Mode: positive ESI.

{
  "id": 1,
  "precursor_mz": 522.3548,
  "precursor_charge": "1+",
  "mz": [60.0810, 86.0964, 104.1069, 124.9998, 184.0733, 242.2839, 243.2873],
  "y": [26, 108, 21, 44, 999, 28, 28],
  "label": ["", "C5H12N+", "", "C2H6O4P+", "C5H15NO4P+", "", ""]
}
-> [M+H]+ of LPC 18:1, C26H52NO7P (rule-based lipid annotation). RT = 646 s

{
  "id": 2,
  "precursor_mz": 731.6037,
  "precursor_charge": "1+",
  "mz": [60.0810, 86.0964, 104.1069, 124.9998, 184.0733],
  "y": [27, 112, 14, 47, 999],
  "label": ["", "C5H12N+", "", "C2H6O4P+", "C5H15NO4P+"]
}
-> Lipid: SM 36:1;O2 (C41H83N2O6P, [M+H]+). RT = 646 s

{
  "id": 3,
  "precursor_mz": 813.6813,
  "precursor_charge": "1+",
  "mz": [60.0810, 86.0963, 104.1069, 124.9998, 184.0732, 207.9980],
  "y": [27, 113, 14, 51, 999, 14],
  "label": ["", "C5H12N+", "", "C2H6O4P+", "C5H15NO4P+", ""]
}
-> Lipid: SM 42:2;O2 (C47H93N2O6P, [M+H]+). RT = 646 s

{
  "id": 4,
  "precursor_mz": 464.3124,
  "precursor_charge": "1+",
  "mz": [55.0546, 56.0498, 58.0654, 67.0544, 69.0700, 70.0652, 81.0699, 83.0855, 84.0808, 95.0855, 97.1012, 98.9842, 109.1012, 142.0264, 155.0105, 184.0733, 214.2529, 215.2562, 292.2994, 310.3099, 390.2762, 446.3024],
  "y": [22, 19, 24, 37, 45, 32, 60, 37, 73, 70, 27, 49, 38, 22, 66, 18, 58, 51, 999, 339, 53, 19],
  "label": ["", "", "", "", "C5H9+", "", "C6H9+", "", "C5H10N+", "C7H11+", "", "H4O4P+", "", "", "C3H8O5P+", "", "C14H32N+", "", "C20H38N+", "C20H40NO+", "C20H41NO4P+ (C3H6O2 lost)", ""]
}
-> Likely formula C23H46NO6P ([M+H]+, ion C23H47NO6P+). Likely class: Glycerophospholipids. RT = 648 s.
Candidates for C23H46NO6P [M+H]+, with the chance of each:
CCCCCC=CCC=CCCCCCCCCNCCOP(=O)(O)OCC(O)CO (in silico), p=0.13
something else, p=0.87

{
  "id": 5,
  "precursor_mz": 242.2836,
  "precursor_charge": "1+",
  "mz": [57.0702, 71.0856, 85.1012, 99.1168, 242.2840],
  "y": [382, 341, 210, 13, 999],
  "label": ["C4H9+", "C5H11+", "C6H13+", "", "C16H36N+ (precursor)"]
}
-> The ion is C16H36N+. Likely class: Organonitrogen compounds. RT = 650 s

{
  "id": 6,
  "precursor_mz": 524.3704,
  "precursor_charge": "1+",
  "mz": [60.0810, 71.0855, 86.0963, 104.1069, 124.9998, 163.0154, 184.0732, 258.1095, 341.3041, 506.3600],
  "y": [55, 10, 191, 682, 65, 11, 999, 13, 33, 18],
  "label": ["C3H10N+", "", "C5H12N+", "C5H14NO+", "C2H6O4P+", "", "C5H15NO4P+", "", "", ""]
}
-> Fragments are those of a lysophosphatidylcholine. Mass fits LPC 18:0, C26H54NO7P, as [M+H]+. RT = 651 s

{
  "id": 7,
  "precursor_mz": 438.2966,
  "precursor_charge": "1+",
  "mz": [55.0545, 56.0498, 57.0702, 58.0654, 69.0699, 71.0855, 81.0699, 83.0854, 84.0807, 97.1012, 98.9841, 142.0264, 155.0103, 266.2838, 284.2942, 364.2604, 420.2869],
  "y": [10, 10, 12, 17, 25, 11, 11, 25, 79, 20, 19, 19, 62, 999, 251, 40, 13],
  "label": ["", "", "", "", "", "", "C6H9+", "C6H11+", "C5H10N+", "C7H13+", "H4O4P+", "C2H9NO4P+", "C3H8O5P+", "C18H36N+", "C18H38NO+", "C18H39NO4P+ (C3H6O2 lost)", "C21H43NO5P+ (H2O lost)"]
}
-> [M+H]+ of LPE O-16:1, C21H44NO6P; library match, given at the level the spectrum supports. Double-bond position and branching are not determined. Belongs to ether lysophosphatidylethanolamine. RT = 652 s

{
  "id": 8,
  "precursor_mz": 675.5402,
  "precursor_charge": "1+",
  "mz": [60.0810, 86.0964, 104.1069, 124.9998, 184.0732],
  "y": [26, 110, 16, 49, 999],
  "label": ["", "C5H12N+", "", "C2H6O4P+", "C5H15NO4P+"]
}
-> [M+H]+ of SM 32:1;O2, C37H75N2O6P (rule-based lipid annotation). RT = 653 s

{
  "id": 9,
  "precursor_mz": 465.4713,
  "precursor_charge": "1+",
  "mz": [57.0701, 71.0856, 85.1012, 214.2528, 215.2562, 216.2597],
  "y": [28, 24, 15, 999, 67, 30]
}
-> No annotation. RT = 660 s

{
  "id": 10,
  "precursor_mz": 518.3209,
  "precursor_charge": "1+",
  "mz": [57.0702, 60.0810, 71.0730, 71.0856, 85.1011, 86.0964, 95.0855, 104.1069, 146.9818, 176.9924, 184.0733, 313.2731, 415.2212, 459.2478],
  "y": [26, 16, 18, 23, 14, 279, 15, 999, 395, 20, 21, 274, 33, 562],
  "label": ["", "", "", "", "C6H13+", "C5H12N+", "C7H11+", "C5H14NO+", "C2H5NaO4P+", "C3H7NaO5P+", "", "C19H37O3+", "C19H37NaO6P+", "C21H41NaO7P+ (C3H9N lost)"]
}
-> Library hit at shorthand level: LPC 16:0 | C24H50NO7P | [M+Na]+. Belongs to lysophosphatidylcholine. RT = 665 s

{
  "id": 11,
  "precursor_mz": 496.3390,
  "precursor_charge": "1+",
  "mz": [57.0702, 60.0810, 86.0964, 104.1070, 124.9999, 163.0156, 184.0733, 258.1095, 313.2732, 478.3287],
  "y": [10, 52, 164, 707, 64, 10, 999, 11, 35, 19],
  "label": ["", "C3H10N+", "C5H12N+", "C5H14NO+", "C2H6O4P+", "", "C5H15NO4P+", "", "", ""]
}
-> lysophosphatidylcholine; LPC 16:0; C24H50NO7P; [M+H]+. Branching and the place of the chain on the backbone are not determined. RT = 666 s

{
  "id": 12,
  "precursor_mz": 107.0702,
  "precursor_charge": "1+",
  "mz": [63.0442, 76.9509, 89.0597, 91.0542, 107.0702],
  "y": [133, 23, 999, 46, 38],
  "label": ["C2H7O2+ (C2H4O lost)", "", "C4H9O2+ (H2O lost)", "", "C4H11O3+ (precursor)"]
}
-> The ion is C4H11O3+. RT = 669 s.
Candidates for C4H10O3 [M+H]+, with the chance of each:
Diethylene glycol, OCCOCCO, p=0.11
1,2,4-Butanetriol, OCCC(O)CO, p=0.06
3-methoxypropane-1,2-diol, COCC(O)CO, p=0.03
something else, p=0.80

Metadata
Species: Mus musculus
Acquired on: Thermo Exactive Plus Orbitrap
Sample: material: bone marrow-derived macrophages; method: HILIC, positive mode; genotype: wild type; time: 9 h; treatment: cystine starvation; chromatography: HILIC; XBridge BEH Amide (150 x 2.1mm, 2.5um)
Study: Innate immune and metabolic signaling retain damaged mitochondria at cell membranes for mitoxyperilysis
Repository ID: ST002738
